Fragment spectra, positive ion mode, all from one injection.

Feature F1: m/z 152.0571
82.041:9[C3H4N3+ loss of C2H2N2O] 107.033:9 109.051:8[C4H5N4+ loss of HNCO] 110.035:36[C4H4N3O+ loss of CH2N2] 122.022:5 135.031:100[C5H3N4O+ loss of NH3] 136.035:11 152.058:28[C5H6N5O+ (precursor)]
Which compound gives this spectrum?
Ion formula C5H6N5O+; adduct and structure open. (p = 1.00). It comes off at 0.4 min.

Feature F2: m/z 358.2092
86.098:5[C5H12N+] 114.103:43[C5H12N3+] 126.089:3 132.030:17 144.030:15[C5H6NO4+] 156.103:6 172.098:18[C8H14NO3+ loss of C7H14N4O2] 200.092:100[C9H14NO4+ loss of C6H14N4O] 201.095:12 225.174:3 299.158:11 313.186:3 316.181:3 330.215:4[C14H28N5O4+ loss of CO] 331.212:6 341.183:3[C15H25N4O5+ loss of NH3] 358.209:83[C15H28N5O5+ (precursor)]
Annotation?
C15H27N5O5, [M+H]+: 3-[[(2S)-1-(4-carbamimidamidobutylamino)-4-methyl-1-oxopentan-2-yl]carbamoyl]oxirane-2-carboxylic acid or an isomer (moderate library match). CC(C)CC(N=C(O)C1OC1C(=O)O)C(O)=NCCCCNC(=N)N. (Organoheterocyclic compounds > Epoxides). It comes off at 2.0 min.

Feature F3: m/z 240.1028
103.052:3 113.967:4 116.051:3[C8H6N+ loss of C7H8O2] 135.045:9[C8H7O2+ loss of C7H7N] 162.056:13[C9H8NO2+ loss of C6H6] 223.103:3 225.081:9 226.094:3 240.103:100[C15H14NO2+ (precursor)]
What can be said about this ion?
C15H14NO2+; most likely C15H13NO2 as [M+H]+. No structure assigned. (p = 0.74). It comes off at 2.5 min.

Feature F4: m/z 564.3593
87.046:7[C4H7O2+] 89.061:100[C4H9O2+] 129.103:6 131.072:9 133.086:100[C6H13O3+] 136.083:5 164.918:6 169.087:5 175.097:7[C8H15O4+] 177.115:27[C8H17O4+] 199.106:5 441.271:5 547.338:13[C24H51O13+ loss of NH3] 548.336:5
Which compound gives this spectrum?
Level 3: C24H50O13 | [M+NH4]+ | dodecaethylene glycol or isomer | OCCOCCOCCOCCOCCOCCOCCOCCOCCOCCOCCOCCO. Class: Organic oxygen compounds > Organooxygen compounds. It comes off at 3.3 min.

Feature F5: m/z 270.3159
102.130:4 109.068:3 123.082:2 184.207:6[C12H26N+ loss of C6H14] 186.222:36[C12H28N+ loss of C6H12] 187.225:4 270.316:100[C18H40N+ (precursor)]
What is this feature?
Ion formula C18H40N+; adduct and structure open. Likely class: Organonitrogen compounds. (p = 1.00). It comes off at 6.2 min.

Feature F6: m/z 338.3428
81.071:50[C6H9+] 83.087:100[C6H11+] 93.071:49[C7H9+] 95.086:73[C7H11+] 97.066:53[C6H9O+] 97.102:93[C7H13+] 100.076:59[C5H10NO+] 107.086:56[C8H11+] 109.102:50[C8H13+] 111.081:48[C7H11O+] 111.118:36[C8H15+] 114.092:56[C6H12NO+] 121.102:71[C9H13+] 125.097:39[C8H13O+] 128.108:32[C7H14NO+] 135.118:92[C10H15+] 139.112:37[C9H15O+ loss of C13H29N] 149.133:56[C11H17+ loss of C11H27NO] 163.149:34[C12H19+ loss of C10H25NO] 303.306:43[C22H39+ loss of H2O + NH3] 321.316:36[C22H41O+ loss of NH3] 338.343:66[C22H44NO+ (precursor)]
What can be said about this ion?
Ion formula C22H44NO+; adduct and structure open. Likely class: Fatty Acyls. (p = 1.00). It comes off at 9.2 min.

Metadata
Source given for the study: fish gut microbiome
Instrument: maXis
Material: gut microbiome culture with seaweed
Method: maXis LC-MS/MS
Title: Seaweed Digestion Cultures
Tags: fish, seaweed, metabolomics
